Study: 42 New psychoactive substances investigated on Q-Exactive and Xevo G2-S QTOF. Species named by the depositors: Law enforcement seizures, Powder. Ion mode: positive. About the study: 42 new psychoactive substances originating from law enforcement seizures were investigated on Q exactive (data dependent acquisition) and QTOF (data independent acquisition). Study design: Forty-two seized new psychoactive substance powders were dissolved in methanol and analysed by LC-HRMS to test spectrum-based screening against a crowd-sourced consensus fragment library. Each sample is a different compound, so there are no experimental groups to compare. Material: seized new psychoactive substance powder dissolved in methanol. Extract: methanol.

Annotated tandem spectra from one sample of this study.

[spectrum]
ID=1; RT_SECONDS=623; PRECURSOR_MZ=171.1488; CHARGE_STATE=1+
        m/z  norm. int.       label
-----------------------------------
    55.0556        0.07     C4H7+
    72.0452        0.65   C3H6NO+
    83.0862        0.19    C6H11+
    88.9533        0.09
    89.0725        0.76  C3H9N2O+
    90.0755        0.03
   148.0197        0.03
   171.1492        1.00 C9H19N2O+ (precursor)
Interpretation: Likely formula C9H18N2O ([M+H]+, ion C9H19N2O+).
Possible structures for C9H18N2O [M+H]+ (probability): 3-Cyclohexyl-1,1-dimethylurea, CN(C)C(=O)NC1CCCCC1 (49%) | something else (51%)

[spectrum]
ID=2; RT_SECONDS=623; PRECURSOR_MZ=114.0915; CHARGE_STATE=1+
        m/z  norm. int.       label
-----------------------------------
    55.0554        0.03
    62.0249        0.03
    69.0461        0.10
    69.0711        0.07     C5H9+
    70.0659        0.16    C4H8N+
    71.0298        0.50
    72.0289        0.04
    72.0816        0.23   C4H10N+
    74.0972        0.67
    79.0555        0.04     C6H7+
    80.0350        0.26
    89.0409        0.02
    96.0813        0.18   C6H10N+
   103.0491        0.02
   114.0917        1.00 C6H12NO+ (precursor)
Interpretation: Likely formula C6H11NO ([M+H]+, ion C6H12NO+).
Possible structures for C6H11NO [M+H]+ (probability): Caprolactam, OC1=NCCCCC1 (39%) | azepan-4-one, O=C1CCCNCC1 (3%) | 2-Acetylpyrrolidine, CC(=O)C1CCCN1 (3%) | something else (55%)

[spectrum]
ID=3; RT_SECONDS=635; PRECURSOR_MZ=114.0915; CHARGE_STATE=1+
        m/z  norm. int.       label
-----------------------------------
    55.0554        0.03
    62.0251        0.03
    69.0461        0.11
    69.0711        0.07     C5H9+
    70.0665        0.12    C4H8N+
    71.0298        0.59
    72.0292        0.07
    72.0816        0.25   C4H10N+
    74.0972        0.74
    79.0553        0.02
    80.0352        0.20
    83.0389        0.03
    83.0868        0.03
    96.0814        0.18   C6H10N+
   114.0917        1.00 C6H12NO+ (precursor)
Interpretation: Likely formula C6H11NO ([M+H]+, ion C6H12NO+).
Possible structures for C6H11NO [M+H]+ (probability): Caprolactam, OC1=NCCCCC1 (39%) | azepan-4-one, O=C1CCCNCC1 (3%) | 2-Acetylpyrrolidine, CC(=O)C1CCCN1 (3%) | something else (55%)

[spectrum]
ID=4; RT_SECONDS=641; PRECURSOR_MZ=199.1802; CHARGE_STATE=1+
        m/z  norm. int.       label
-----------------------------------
    71.0506        0.04
    72.0456        0.05   C3H6NO+
    74.0972        1.00   C4H12N+
    75.1012        0.04
    83.0870        0.13    C6H11+
    90.9773        0.31
    97.0091        0.04
   100.0762        0.32  C5H10NO+
   106.9933        0.19
   121.1022        0.04
   125.0027        0.30
   128.9525        0.16
   153.9574        0.04
   158.0049        0.15
   158.1552        0.04  C9H20NO+
   158.9638        0.03
   176.0154        0.05
   199.1808        0.33 C11H23N2O+ (precursor)
Interpretation: Likely formula C11H22N2O ([M+H]+, ion C11H23N2O+).
Possible structures for C11H22N2O [M+H]+ (probability): 3-cyclohexyl-1,1-diethylurea, CCN(CC)C(=O)NC1CCCCC1 (36%) | something else (64%)

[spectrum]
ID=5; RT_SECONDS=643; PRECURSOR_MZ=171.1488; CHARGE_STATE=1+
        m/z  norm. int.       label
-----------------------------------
    55.0555        0.08     C4H7+
    72.0451        0.69   C3H6NO+
    73.0490        0.02
    83.0862        0.23    C6H11+
    88.9541        0.09
    89.0715        0.76  C3H9N2O+
   148.0195        0.03
   171.1492        1.00 C9H19N2O+ (precursor)
Interpretation: Likely formula C9H18N2O ([M+H]+, ion C9H19N2O+).
Possible structures for C9H18N2O [M+H]+ (probability): 3-Cyclohexyl-1,1-dimethylurea, CN(C)C(=O)NC1CCCCC1 (50%) | something else (50%)

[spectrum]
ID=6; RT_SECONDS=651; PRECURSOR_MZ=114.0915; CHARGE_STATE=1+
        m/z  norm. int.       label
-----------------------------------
    55.0556        0.03
    69.0460        0.13
    69.0710        0.04     C5H9+
    70.0659        0.15    C4H8N+
    71.0299        0.47
    72.0292        0.09
    72.0816        0.33   C4H10N+
    74.0972        0.80
    79.0556        0.03     C6H7+
    80.0352        0.15
    96.0812        0.19   C6H10N+
   114.0917        1.00 C6H12NO+ (precursor)
Interpretation: Likely formula C6H11NO ([M+H]+, ion C6H12NO+).
Possible structures for C6H11NO [M+H]+ (probability): Caprolactam, OC1=NCCCCC1 (39%) | azepan-4-one, O=C1CCCNCC1 (3%) | 2-Acetylpyrrolidine, CC(=O)C1CCCN1 (3%) | something else (55%)

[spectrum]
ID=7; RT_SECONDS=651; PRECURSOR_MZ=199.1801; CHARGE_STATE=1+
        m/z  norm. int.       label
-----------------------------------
    72.0457        0.11   C3H6NO+
    74.0972        1.00   C4H12N+
    75.1011        0.05
    83.0871        0.11    C6H11+
    90.9772        0.38
    92.1158        0.03
    97.0089        0.04
   100.0763        0.26  C5H10NO+
   106.9936        0.16
   117.1033        0.04
   125.0029        0.40
   128.9521        0.11
   135.9468        0.05
   146.9626        0.04
   153.9571        0.04
   158.0050        0.15
   158.1555        0.04  C9H20NO+
   158.9628        0.04
   176.0156        0.04
   199.1806        0.47 C11H23N2O+ (precursor)
Interpretation: Likely formula C11H22N2O ([M+H]+, ion C11H23N2O+).
Possible structures for C11H22N2O [M+H]+ (probability): 3-cyclohexyl-1,1-diethylurea, CCN(CC)C(=O)NC1CCCCC1 (36%) | something else (64%)

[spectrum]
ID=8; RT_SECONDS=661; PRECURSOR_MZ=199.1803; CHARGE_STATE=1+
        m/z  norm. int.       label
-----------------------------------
    74.0973        1.00   C4H12N+
    83.0866        0.10    C6H11+
    90.9775        0.33
    97.0088        0.03
   100.0764        0.28  C5H10NO+
   106.9932        0.06
   125.0029        0.19
   128.9521        0.05
   158.0043        0.03
   158.1558        0.05  C9H20NO+
   176.0147        0.03
   199.1812        0.38 C11H23N2O+ (precursor)
Interpretation: Likely formula C11H22N2O ([M+H]+, ion C11H23N2O+). Class: Organic carbonic acids and derivatives.
Possible structures for C11H22N2O [M+H]+ (probability): 3-cyclohexyl-1,1-diethylurea, CCN(CC)C(=O)NC1CCCCC1 (36%) | something else (64%)

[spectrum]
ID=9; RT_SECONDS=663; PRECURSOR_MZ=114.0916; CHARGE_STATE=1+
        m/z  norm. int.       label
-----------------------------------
    55.0556        0.02
    62.0250        0.04
    69.0461        0.12
    70.0666        0.11    C4H8N+
    71.0299        0.55
    72.0292        0.08
    72.0816        0.25   C4H10N+
    74.0972        0.83
    79.0556        0.04     C6H7+
    80.0359        0.20
    81.0344        0.04
    96.0813        0.17   C6H10N+
   114.0918        1.00 C6H12NO+ (precursor)
Interpretation: Likely formula C6H11NO ([M+H]+, ion C6H12NO+).
Possible structures for C6H11NO [M+H]+ (probability): Caprolactam, OC1=NCCCCC1 (39%) | azepan-4-one, O=C1CCCNCC1 (3%) | 2-Acetylpyrrolidine, CC(=O)C1CCCN1 (3%) | something else (55%)

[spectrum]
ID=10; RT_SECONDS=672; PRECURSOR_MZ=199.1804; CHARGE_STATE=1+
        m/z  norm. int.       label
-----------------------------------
    55.0555        0.04     C4H7+
    72.0457        0.07   C3H6NO+
    74.0972        1.00   C4H12N+
    83.0869        0.08    C6H11+
    90.9773        0.47
   100.0763        0.33  C5H10NO+
   125.0038        0.07
   128.9522        0.06
   158.1557        0.06  C9H20NO+
   199.1806        0.39 C11H23N2O+ (precursor)
Interpretation: Likely formula C11H22N2O ([M+H]+, ion C11H23N2O+).
Possible structures for C11H22N2O [M+H]+ (probability): 3-cyclohexyl-1,1-diethylurea, CCN(CC)C(=O)NC1CCCCC1 (20%) | something else (80%)

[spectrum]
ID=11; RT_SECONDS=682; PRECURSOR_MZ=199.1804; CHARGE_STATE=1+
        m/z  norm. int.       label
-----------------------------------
    72.0455        0.05   C3H6NO+
    74.0972        1.00   C4H12N+
    75.1008        0.03
    83.0870        0.13    C6H11+
    90.9772        0.52
    92.1184        0.04
    95.0869        0.03
   100.0764        0.24  C5H10NO+
   107.9317        0.04
   121.0684        0.03
   121.1026        0.03
   158.1554        0.05  C9H20NO+
   159.1590        0.04
   199.1811        0.41 C11H23N2O+ (precursor)
Interpretation: Likely formula C11H22N2O ([M+H]+, ion C11H23N2O+). Class: Organic carbonic acids and derivatives.
Possible structures for C11H22N2O [M+H]+ (probability): 3-cyclohexyl-1,1-diethylurea, CCN(CC)C(=O)NC1CCCCC1 (20%) | something else (80%)

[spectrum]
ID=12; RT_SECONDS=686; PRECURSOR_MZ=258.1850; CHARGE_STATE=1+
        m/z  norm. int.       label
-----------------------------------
    50.0408        0.02
    55.0554        0.02     C4H7+
    70.0665        0.02    C4H8N+
    81.0710        0.02     C6H9+
    95.0869        0.04    C7H11+
    97.1021        0.02    C7H13+
   112.1138        0.13   C7H14N+
   131.0859        0.18   C10H11+
   143.0630        0.02
   145.0671        0.09
   159.1170        0.22   C12H15+
   187.1120        0.39  C13H15O+
   188.1177        0.09
   201.1272        0.02  C14H17O+
   240.1006        0.03
   256.1727        0.05
   258.1859        1.00 C17H24NO+ (precursor)
Interpretation: Likely formula C17H23NO ([M+H]+, ion C17H24NO+).
Possible structures for C17H23NO [M+H]+ (probability): 1-(2,3-dihydro-1H-inden-5-yl)-2-pyrrolidin-1-ylbutan-1-one, CCC(C(=O)c1ccc2c(c1)CCC2)N1CCCC1 (63%) | something else (37%)

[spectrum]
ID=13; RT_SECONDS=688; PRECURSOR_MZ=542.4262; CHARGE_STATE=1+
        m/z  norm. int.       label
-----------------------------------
    87.0454        0.07   C4H7O2+
    89.0603        1.00   C4H9O2+
   133.0862        0.42  C6H13O3+
   177.1141        0.11  C8H17O4+
   261.7791        0.06
   327.2010        0.61 C14H31O8+
   352.9379        0.06
Interpretation: Likely formula C27H56O9 ([M+NH4]+, ion C27H60NO9+).
Possible structures for C27H56O9 [M+NH4]+ (probability): CCCCCCCCCCCOCCOCCOCCOCCOCCOCCOCCOCCO (18%) | CCCCCCCCCC(C)OCCOCCOCCOCCOCCOCCOCCOCCO (in silico) (10%) | CCCCCCCCC(CC)OCCOCCOCCOCCOCCOCCOCCOCCO (in silico) (4%) | something else (68%)

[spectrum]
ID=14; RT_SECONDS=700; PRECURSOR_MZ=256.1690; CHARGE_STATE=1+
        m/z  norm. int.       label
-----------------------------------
    60.0820        0.02   C3H10N+
    70.0663        0.02    C4H8N+
    72.0820        0.02   C4H10N+
    80.9489        0.03
    81.0711        0.02     C6H9+
    82.1148        0.02
    92.1155        0.03
    94.9812        0.02
   110.0973        0.03   C7H12N+
   112.1135        0.09   C7H14N+
   120.9889        0.03
   131.0787        0.02
   131.0857        0.13   C10H11+
   145.0667        0.14   C10H9O+
   159.1171        0.15   C12H15+
   169.1032        0.02   C13H13+
   187.1118        0.34  C13H15O+
   246.7662        0.02
   256.1696        1.00 C17H22NO+ (precursor)
Interpretation: Ion formula C17H22NO+; adduct and structure open.

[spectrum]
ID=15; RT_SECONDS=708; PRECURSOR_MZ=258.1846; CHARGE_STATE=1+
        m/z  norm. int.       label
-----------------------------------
    70.0664        0.03    C4H8N+
    72.0819        0.02   C4H10N+
    80.9486        0.12
    82.9464        0.06
    90.9779        0.05
    92.1192        0.01
    95.0631        0.01
   112.1125        0.16   C7H14N+
   117.0716        0.07     C9H9+
   122.9260        0.01
   131.0856        0.18   C10H11+
   145.0669        0.13   C10H9O+
   159.1168        0.25   C12H15+
   160.1222        0.02
   167.0732        0.20
   168.0777        0.02
   187.1117        0.34  C13H15O+
   188.1182        0.07
   256.1696        0.26
   258.1855        1.00 C17H24NO+ (precursor)
Interpretation: Likely formula C17H23NO ([M+H]+, ion C17H24NO+).
Possible structures for C17H23NO [M+H]+ (probability): 1-(2,3-dihydro-1H-inden-5-yl)-2-pyrrolidin-1-ylbutan-1-one, CCC(C(=O)c1ccc2c(c1)CCC2)N1CCCC1 (61%) | something else (39%)

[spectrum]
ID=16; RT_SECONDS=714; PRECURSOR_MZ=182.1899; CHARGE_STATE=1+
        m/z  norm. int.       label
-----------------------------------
    55.0554        0.03     C4H7+
    72.0820        0.12   C4H10N+
    83.0870        0.15    C6H11+
    98.9852        0.03
   100.1137        0.17   C6H14N+
   113.1085        0.06
   127.0173        0.04
   131.8290        0.03
   139.1245        0.16
   182.1904        1.00 C12H24N+ (precursor)
Interpretation: Ion formula C12H24N+; adduct and structure open.

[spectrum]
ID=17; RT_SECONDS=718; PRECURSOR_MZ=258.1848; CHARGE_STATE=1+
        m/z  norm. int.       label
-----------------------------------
    69.0712        0.03     C5H9+
    70.0662        0.06    C4H8N+
    72.0820        0.02   C4H10N+
    80.9487        0.14
    82.9462        0.03
    84.0820        0.03   C5H10N+
    90.9781        0.06
   101.9067        0.02
   111.1174        0.12    C8H15+
   112.1125        0.16   C7H14N+
   117.0708        0.04     C9H9+
   122.9260        0.02
   131.0859        0.24   C10H11+
   132.0909        0.02
   145.0648        0.15   C10H9O+
   150.9993        0.01
   159.1169        0.32   C12H15+
   160.1216        0.02
   185.1202        0.02
   187.1117        0.32  C13H15O+
   188.1172        0.07
   213.1514        0.09
   229.1485        0.03
   256.1698        0.29
   258.1855        1.00 C17H24NO+ (precursor)
Interpretation: Likely formula C17H23NO ([M+H]+, ion C17H24NO+).
Possible structures for C17H23NO [M+H]+ (probability): 1-(2,3-dihydro-1H-inden-5-yl)-2-pyrrolidin-1-ylbutan-1-one, CCC(C(=O)c1ccc2c(c1)CCC2)N1CCCC1 (60%) | something else (40%)

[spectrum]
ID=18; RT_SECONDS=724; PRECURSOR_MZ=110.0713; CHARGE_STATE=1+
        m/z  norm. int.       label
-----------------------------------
    54.0351        0.04    C3H4N+
    56.0508        0.02
    58.0535        0.40
    66.0351        0.02
    67.0299        0.18   C3H3N2+
    67.0430        0.05
    68.0382        0.04
    68.0503        0.14    C4H6N+
    69.0455        0.48   C3H5N2+
    69.0712        0.01
    70.0299        0.02
    70.0534        0.44
    71.0374        0.23
    75.0329        0.04
    80.0507        0.01
    81.0462        0.15   C4H5N2+
    82.0495        0.02
    82.0541        0.05
    82.0668        0.02
    83.0610        0.17   C4H7N2+
    84.0457        0.02
    84.0689        0.20
    93.0453        0.14   C5H5N2+
   107.0617        0.02
   108.0564        0.14
   108.0688        0.19
   110.0717        1.00 C5H8N3+ (precursor)
Interpretation: Ion formula C5H8N3+; adduct and structure open.

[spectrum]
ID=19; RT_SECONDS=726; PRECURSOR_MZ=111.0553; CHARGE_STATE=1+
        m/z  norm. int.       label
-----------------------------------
    55.0192        0.04    C3H3O+
    58.0534        0.12
    68.0509        0.04    C4H6N+
    69.0455        0.18   C3H5N2+
    70.0302        0.03
    70.0533        1.00
    71.0373        0.57
    71.0618        0.03
    75.0329        0.05
    81.0462        0.05   C4H5N2+
    82.0541        0.06
    83.0610        0.31   C4H7N2+
    84.0688        0.25
    93.0454        0.05   C5H5N2+
   109.0765        0.05
   111.0556        0.30 C5H7N2O+ (precursor)
Interpretation: Ion formula C5H7N2O+; adduct and structure open.

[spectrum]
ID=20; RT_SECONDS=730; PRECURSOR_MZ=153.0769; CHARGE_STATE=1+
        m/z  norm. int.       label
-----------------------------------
    57.0582        0.10
    60.0453        0.14   C2H6NO+
    69.0455        0.06   C3H5N2+
    69.9931        0.18
    71.0611        0.05   C3H7N2+
    72.0452        0.08   C3H6NO+
    82.0532        0.08
    83.0610        0.13   C4H7N2+
    84.0689        0.09
    93.0454        0.07   C5H5N2+
    94.0531        0.15
    95.0610        0.05   C5H7N2+
   110.0717        0.93   C5H8N3+
   111.0557        0.05  C5H7N2O+
   111.0796        1.00
   112.0510        0.06  C4H6N3O+
   112.0880        0.16
   113.0716        0.03
   124.0872        0.21
   126.0790        0.05
   134.0713        0.11
   135.0794        0.17
   136.0873        0.09
   138.0662        0.08
Interpretation: Ion formula C6H9N4O+; adduct and structure open. This ion alone may not settle the call.
